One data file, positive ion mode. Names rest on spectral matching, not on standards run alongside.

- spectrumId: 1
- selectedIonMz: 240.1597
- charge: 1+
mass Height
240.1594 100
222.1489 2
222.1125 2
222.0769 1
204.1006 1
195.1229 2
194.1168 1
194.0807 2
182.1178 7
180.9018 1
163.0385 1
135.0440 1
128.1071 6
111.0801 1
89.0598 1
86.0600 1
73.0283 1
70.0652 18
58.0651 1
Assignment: Ion formula C13H22NO3+; adduct and structure open. Estimated probability 1.00. It comes off at 133 s.
Peak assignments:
  58.0651 = C3H8N+
  70.0652 = C4H8N+
  73.0283 = C3H5O2+
  86.0600 = C4H8NO+
  128.1071 = C7H14NO+
  182.1178 = C10H16NO2+ loss of C3H6O
  222.1489 = C13H20NO2+ loss of H2O
  240.1594 = precursor

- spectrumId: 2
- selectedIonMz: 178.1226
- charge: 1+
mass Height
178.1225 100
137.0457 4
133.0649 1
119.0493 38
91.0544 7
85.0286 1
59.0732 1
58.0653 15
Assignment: Ion formula C11H16NO+; adduct and structure open. Estimated probability 1.00. It comes off at 134 s.
Peak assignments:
  58.0653 = C3H8N+
  91.0544 = C7H7+ loss of C4H9NO
  119.0493 = C8H7O+ loss of C3H9N
  178.1225 = precursor
Structure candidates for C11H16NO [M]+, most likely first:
  (3-formylphenyl)methyl-trimethylazanium, C[N+](C)(C)Cc1cccc(C=O)c1: 0.31
  (2-formylphenyl)methyl-trimethylazanium, C[N+](C)(C)Cc1ccccc1C=O: 0.27
  trimethyl(phenacyl)azanium, C[N+](C)(C)CC(=O)c1ccccc1: 0.16
  (4-formylphenyl)methyl-trimethylazanium, C[N+](C)(C)Cc1ccc(C=O)cc1: 0.04
  none of these: 0.22

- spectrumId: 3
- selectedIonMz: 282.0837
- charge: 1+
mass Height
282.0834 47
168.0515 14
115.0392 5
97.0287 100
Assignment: Ion C10H12N5O5+, likely [M+H]+ of C10H11N5O5; structure open. Estimated probability 0.89. It comes off at 135 s.
Peak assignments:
  97.0287 = C5H5O2+
  115.0392 = C5H7O3+
  168.0515 = C5H6N5O2+
  282.0834 = precursor
Structure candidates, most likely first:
  Nc1nc2c(nc3n2C2OC(CO3)C(O)C2O)c(=O)[nH]1 as [M+H]+: 0.17
  8-hydroxyguanosine, Nc1nc2c([nH]c(=O)n2C2OC(CO)C(O)C2O)c(=O)[nH]1 as [M+H-H2O]+: 0.14
  none of these: 0.69

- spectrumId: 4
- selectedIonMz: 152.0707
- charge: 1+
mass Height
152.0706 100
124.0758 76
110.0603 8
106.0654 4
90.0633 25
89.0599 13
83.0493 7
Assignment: Ion C8H10NO2+, likely [M+H]+ of C8H9NO2; structure open. Estimated probability 0.94. It comes off at 135 s.
Peak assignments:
  83.0493 = C5H7O+ loss of C3H3NO
  106.0654 = C7H8N+ loss of CH2O2
  110.0603 = C6H8NO+ loss of C2H2O
  124.0758 = C7H10NO+ loss of CO
  152.0706 = precursor

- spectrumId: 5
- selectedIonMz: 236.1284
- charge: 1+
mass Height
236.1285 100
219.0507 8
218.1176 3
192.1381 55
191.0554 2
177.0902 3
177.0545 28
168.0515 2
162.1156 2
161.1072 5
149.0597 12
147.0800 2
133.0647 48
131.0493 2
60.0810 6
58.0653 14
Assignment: Ion formula C13H18NO3+; adduct and structure open. Estimated probability 0.99. It comes off at 136 s.
Peak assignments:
  58.0653 = C3H8N+
  60.0810 = C3H10N+
  133.0647 = C9H9O+
  149.0597 = C9H9O2+ loss of C4H9NO
  177.0545 = C10H9O3+ loss of C3H9N
  177.0902 = C11H13O2+ loss of C2H5NO
  192.1381 = C12H18NO+ loss of CO2
  218.1176 = C13H16NO2+ loss of H2O
  236.1285 = precursor

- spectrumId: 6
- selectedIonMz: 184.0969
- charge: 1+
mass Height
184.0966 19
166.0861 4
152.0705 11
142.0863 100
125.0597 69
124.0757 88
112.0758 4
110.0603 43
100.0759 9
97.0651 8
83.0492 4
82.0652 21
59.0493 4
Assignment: Ion formula C9H14NO3+; adduct and structure open. Estimated probability 0.99. It comes off at 137 s.
Peak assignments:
  82.0652 = C5H8N+
  83.0492 = C5H7O+
  97.0651 = C6H9O+ loss of C3H5NO2
  100.0759 = C5H10NO+ loss of C4H4O2
  110.0603 = C6H8NO+ loss of C3H6O2
  124.0757 = C7H10NO+ loss of C2H4O2
  125.0597 = C7H9O2+ loss of C2H5NO
  142.0863 = C7H12NO2+ loss of C2H2O
  152.0705 = C8H10NO2+ loss of CH4O
  166.0861 = C9H12NO2+ loss of H2O
  184.0966 = precursor

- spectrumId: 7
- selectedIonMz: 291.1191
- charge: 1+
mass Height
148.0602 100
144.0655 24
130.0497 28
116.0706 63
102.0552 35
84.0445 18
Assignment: Ion formula C11H19N2O7+; adduct and structure open. Class: Carboxylic acids and derivatives. Estimated probability 1.00. It comes off at 137 s.
Peak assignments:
  84.0445 = C4H6NO+
  102.0552 = C4H8NO2+
  116.0706 = C5H10NO2+
  130.0497 = C5H8NO3+
  144.0655 = C6H10NO3+
  148.0602 = C5H10NO4+

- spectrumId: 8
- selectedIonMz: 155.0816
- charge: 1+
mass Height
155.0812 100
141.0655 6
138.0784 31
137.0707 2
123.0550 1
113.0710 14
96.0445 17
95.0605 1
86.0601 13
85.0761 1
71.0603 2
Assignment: Ion C7H11N2O2+, likely [M+H]+ of C7H10N2O2; structure open. Estimated probability 0.91. It comes off at 138 s.
Peak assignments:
  71.0603 = C3H7N2+ loss of C4H4O2
  86.0601 = C4H8NO+ loss of C3H3NO
  96.0445 = C5H6NO+ loss of C2H5NO
  113.0710 = C5H9N2O+ loss of C2H2O
  123.0550 = C6H7N2O+ loss of CH4O
  137.0707 = C7H9N2O+ loss of H2O
  138.0784 = C7H10N2O+•
  141.0655 = C6H9N2O2+ loss of CH2
  155.0812 = precursor

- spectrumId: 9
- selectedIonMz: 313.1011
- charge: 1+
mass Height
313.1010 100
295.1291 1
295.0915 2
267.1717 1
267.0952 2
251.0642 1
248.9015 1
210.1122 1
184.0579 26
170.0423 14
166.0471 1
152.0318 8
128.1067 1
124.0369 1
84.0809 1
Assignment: Ion C11H18N2NaO7+, likely [M+Na]+ of C11H18N2O7; structure open. Class: Carboxylic acids and derivatives. Estimated probability 1.00. It comes off at 139 s.
Peak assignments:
  84.0809 = C5H10N+
  124.0369 = C4H7NNaO2+
  128.1067 = C7H14NO+
  152.0318 = C5H7NNaO3+
  170.0423 = C5H9NNaO4+
  184.0579 = C6H11NNaO4+
  267.0952 = C10H16N2NaO5+ loss of CH2O2
  295.0915 = C11H16N2NaO6+ loss of H2O
  313.1010 = precursor

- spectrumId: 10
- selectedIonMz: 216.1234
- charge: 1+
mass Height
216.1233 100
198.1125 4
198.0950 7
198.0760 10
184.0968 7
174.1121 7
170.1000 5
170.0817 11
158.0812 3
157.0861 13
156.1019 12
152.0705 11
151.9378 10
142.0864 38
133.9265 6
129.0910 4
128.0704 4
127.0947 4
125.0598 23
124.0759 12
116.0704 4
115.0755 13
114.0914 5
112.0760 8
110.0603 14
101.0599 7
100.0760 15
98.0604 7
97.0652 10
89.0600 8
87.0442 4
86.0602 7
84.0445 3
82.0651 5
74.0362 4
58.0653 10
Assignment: Ion formula C10H18NO4+; adduct and structure open. Estimated probability 1.00. It comes off at 143 s.
Peak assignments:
  58.0653 = C3H8N+
  82.0651 = C5H8N+
  84.0445 = C4H6NO+
  86.0602 = C4H8NO+
  87.0442 = C4H7O2+
  89.0600 = C4H9O2+
  97.0652 = C6H9O+
  98.0604 = C5H8NO+
  100.0760 = C5H10NO+
  101.0599 = C5H9O2+
  110.0603 = C6H8NO+
  112.0760 = C6H10NO+
  114.0914 = C6H12NO+
  115.0755 = C6H11O2+
  116.0704 = C5H10NO2+
  124.0759 = C7H10NO+ loss of C3H8O3
  125.0598 = C7H9O2+ loss of C3H9NO2
  128.0704 = C6H10NO2+ loss of C4H8O2
  129.0910 = C7H13O2+ loss of C3H5NO2
  142.0864 = C7H12NO2+ loss of C3H6O2
  152.0705 = C8H10NO2+ loss of C2H8O2
  156.1019 = C8H14NO2+ loss of C2H4O2
  157.0861 = C8H13O3+ loss of C2H5NO
  158.0812 = C7H12NO3+ loss of C3H6O
  170.0817 = C8H12NO3+ loss of C2H6O
  174.1121 = C8H16NO3+ loss of C2H2O
  184.0968 = C9H14NO3+ loss of CH4O
  198.1125 = C10H16NO3+ loss of H2O
  216.1233 = precursor

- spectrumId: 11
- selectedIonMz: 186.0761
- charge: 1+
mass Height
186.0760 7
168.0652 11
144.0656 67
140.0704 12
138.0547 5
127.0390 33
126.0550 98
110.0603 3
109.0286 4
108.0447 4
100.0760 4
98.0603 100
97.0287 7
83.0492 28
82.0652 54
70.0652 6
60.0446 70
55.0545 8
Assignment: Ion formula C8H12NO4+; adduct and structure open. Estimated probability 1.00. It comes off at 144 s.
Peak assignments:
  55.0545 = C4H7+
  60.0446 = C2H6NO+
  70.0652 = C4H8N+
  82.0652 = C5H8N+
  83.0492 = C5H7O+
  97.0287 = C5H5O2+ loss of C3H7NO2
  98.0603 = C5H8NO+ loss of C3H4O3
  100.0760 = C5H10NO+ loss of C3H2O3
  108.0447 = C6H6NO+ loss of C2H6O3
  109.0286 = C6H5O2+ loss of C2H7NO2
  126.0550 = C6H8NO2+ loss of C2H4O2
  127.0390 = C6H7O3+ loss of C2H5NO
  138.0547 = C7H8NO2+ loss of CH4O2
  140.0704 = C7H10NO2+ loss of CH2O2
  144.0656 = C6H10NO3+ loss of C2H2O
  168.0652 = C8H10NO3+ loss of H2O
  186.0760 = precursor

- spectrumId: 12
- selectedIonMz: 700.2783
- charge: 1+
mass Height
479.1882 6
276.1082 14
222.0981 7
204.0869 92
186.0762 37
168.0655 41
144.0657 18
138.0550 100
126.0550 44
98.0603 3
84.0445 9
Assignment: Ion C27H46N3O18+, likely [M+H]+ of C27H45N3O18; structure open. Class: Organooxygen compounds. Estimated probability 0.99. It comes off at 146 s.
Peak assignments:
  84.0445 = C4H6NO+
  126.0550 = C6H8NO2+
  138.0550 = C7H8NO2+
  144.0657 = C6H10NO3+
  168.0655 = C8H10NO3+
  186.0762 = C8H12NO4+
  204.0869 = C8H14NO5+
  222.0981 = C8H16NO6+
  276.1082 = C11H18NO7+
  479.1882 = C19H31N2O12+
Structure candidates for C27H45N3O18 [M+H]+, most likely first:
  CC(=O)NC1C(O)OC(CO)C(OC2OC(CO)C(OC3OC(CO)C(O)C(O)C3NC(C)=O)C(OC(C)C(=O)O)C2NC(C)=O)C1O: 0.47
  none of these: 0.53

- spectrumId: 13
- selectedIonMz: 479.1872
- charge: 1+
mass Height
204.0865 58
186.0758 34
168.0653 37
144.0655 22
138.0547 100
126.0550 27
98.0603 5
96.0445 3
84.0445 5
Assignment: Ion formula C19H31N2O12+; adduct and structure open. Class: Organooxygen compounds. Estimated probability 1.00. It comes off at 146 s.
Peak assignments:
  84.0445 = C4H6NO+
  98.0603 = C5H8NO+
  126.0550 = C6H8NO2+
  138.0547 = C7H8NO2+
  144.0655 = C6H10NO3+
  168.0653 = C8H10NO3+
  186.0758 = C8H12NO4+
  204.0865 = C8H14NO5+

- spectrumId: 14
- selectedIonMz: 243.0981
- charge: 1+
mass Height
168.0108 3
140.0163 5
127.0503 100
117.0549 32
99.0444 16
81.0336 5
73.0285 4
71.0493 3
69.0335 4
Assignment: [M+H]+ of Thymidine (C10H14N2O5); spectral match. Cc1cn(C2CC(O)C(CO)O2)c(=O)nc1O. (Pyrimidine nucleosides). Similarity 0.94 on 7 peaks. It comes off at 146 s.
Peak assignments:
  69.0335 = C4H5O+
  71.0493 = C4H7O+
  73.0285 = C3H5O2+
  81.0336 = C5H5O+
  99.0444 = C5H7O2+
  117.0549 = C5H9O3+ from *C1CC(O)C(CO)O1
  127.0503 = C5H7N2O2+ from *n1cc(C)c(O)nc1=O

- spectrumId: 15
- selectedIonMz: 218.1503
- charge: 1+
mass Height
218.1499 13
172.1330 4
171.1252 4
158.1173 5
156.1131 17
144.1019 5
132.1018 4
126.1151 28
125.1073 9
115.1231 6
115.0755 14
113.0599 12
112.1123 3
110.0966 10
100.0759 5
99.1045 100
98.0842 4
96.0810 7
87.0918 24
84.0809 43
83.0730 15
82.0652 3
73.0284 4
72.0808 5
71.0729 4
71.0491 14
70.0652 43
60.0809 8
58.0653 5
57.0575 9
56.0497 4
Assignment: Best ion formula, uncertain: C9H20N3O3+. Estimated probability 0.55. It comes off at 147 s.
Peak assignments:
  56.0497 = C3H6N+
  58.0653 = C3H8N+
  60.0809 = C3H10N+
  70.0652 = C4H8N+
  71.0491 = C4H7O+
  72.0808 = C4H10N+
  73.0284 = C3H5O2+
  84.0809 = C5H10N+
  87.0918 = C4H11N2+
  96.0810 = C6H10N+
  100.0759 = C5H10NO+
  110.0966 = C7H12N+
  113.0599 = C6H9O2+
  115.0755 = C6H11O2+
  115.1231 = C6H15N2+
  125.1073 = C7H13N2+ loss of C2H7NO3
  144.1019 = C7H14NO2+ loss of C2H6N2O
  156.1131 = C7H14N3O+ loss of C2H6O2
  218.1499 = precursor

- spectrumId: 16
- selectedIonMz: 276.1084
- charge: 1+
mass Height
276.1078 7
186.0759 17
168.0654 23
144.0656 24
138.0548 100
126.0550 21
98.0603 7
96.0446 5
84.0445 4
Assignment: Ion formula C11H18NO7+; adduct and structure open. Class: Organooxygen compounds. Estimated probability 1.00. It comes off at 147 s.
Peak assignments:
  84.0445 = C4H6NO+
  96.0446 = C5H6NO+
  98.0603 = C5H8NO+
  126.0550 = C6H8NO2+
  138.0548 = C7H8NO2+
  144.0656 = C6H10NO3+
  168.0654 = C8H10NO3+
  186.0759 = C8H12NO4+ loss of C3H6O3
  276.1078 = precursor

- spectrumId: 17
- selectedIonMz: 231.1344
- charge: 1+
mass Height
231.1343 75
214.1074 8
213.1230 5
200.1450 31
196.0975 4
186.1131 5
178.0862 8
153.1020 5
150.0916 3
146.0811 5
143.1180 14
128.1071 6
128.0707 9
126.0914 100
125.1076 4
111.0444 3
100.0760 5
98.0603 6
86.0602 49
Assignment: Ion formula C10H19N2O4+; adduct and structure open. Estimated probability 0.99. It comes off at 147 s.
Peak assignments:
  86.0602 = C4H8NO+
  98.0603 = C5H8NO+
  100.0760 = C5H10NO+
  125.1076 = C7H13N2+
  126.0914 = C7H12NO+
  128.0707 = C6H10NO2+
  128.1071 = C7H14NO+
  143.1180 = C7H15N2O+ loss of C3H4O3
  146.0811 = C6H12NO3+ loss of C4H7NO
  153.1020 = C8H13N2O+ loss of C2H6O3
  178.0862 = C10H12NO2+ loss of 2 H2O + NH3
  186.1131 = C9H16NO3+ loss of CH3NO
  196.0975 = C10H14NO3+ loss of H2O + NH3
  213.1230 = C10H17N2O3+ loss of H2O
  214.1074 = C10H16NO4+ loss of NH3
  231.1343 = precursor

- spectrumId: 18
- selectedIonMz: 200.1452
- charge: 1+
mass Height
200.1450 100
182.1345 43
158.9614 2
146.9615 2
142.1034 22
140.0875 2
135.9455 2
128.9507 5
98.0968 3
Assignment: [M+H]+ of Triisopropanolamine borate (C9H18BNO3); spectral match. CC1CN2CC(C)OB(O1)OC(C)C2. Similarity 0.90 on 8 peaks. It comes off at 150 s.

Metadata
Organism listed for the study: Cyanobacteria
Mass spectrometer: Q Exactive
Study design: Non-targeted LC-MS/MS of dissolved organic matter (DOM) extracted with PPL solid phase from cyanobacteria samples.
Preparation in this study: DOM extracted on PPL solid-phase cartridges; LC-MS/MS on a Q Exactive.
Material: dissolved organic matter PPL extract
Extract: PPL solid phase extraction
Project: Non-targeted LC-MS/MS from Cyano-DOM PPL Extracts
